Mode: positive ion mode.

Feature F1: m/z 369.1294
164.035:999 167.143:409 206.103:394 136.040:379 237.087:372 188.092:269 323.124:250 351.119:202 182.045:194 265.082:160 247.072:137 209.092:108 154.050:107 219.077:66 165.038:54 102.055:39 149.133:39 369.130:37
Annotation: Fragment formulas: 206.103 C8H16NO5+, 164.035 C8H6NO3+. Tentative composition C16H21N2O8+. Estimated probability 0.81. Retention 3.7 min.

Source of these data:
Sample origin: Streptomyces sp.
Instrument: Q Exactive
Method: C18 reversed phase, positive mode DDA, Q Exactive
Extract: methanol
Medium: ISP-2 agar
Time: 14 days
Material: culture extract
Study: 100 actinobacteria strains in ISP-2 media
